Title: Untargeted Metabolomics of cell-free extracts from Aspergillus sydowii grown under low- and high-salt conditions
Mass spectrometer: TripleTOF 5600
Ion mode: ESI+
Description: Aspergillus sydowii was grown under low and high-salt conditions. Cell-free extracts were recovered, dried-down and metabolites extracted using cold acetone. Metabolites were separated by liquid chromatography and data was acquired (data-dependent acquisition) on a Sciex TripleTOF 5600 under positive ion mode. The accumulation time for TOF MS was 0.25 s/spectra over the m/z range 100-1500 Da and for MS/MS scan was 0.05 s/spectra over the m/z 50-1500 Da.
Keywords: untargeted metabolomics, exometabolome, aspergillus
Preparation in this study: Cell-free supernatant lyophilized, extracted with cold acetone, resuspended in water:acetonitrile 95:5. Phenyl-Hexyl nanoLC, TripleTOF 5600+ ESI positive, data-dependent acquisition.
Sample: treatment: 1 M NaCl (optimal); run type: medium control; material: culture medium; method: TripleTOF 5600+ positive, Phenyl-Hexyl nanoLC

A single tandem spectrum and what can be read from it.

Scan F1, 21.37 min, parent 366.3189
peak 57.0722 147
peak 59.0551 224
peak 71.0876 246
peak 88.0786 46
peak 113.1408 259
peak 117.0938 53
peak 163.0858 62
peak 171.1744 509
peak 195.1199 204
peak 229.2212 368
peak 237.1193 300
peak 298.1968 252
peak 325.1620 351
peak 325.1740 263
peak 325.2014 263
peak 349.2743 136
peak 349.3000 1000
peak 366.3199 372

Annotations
F1 (366.3189): Unknown.
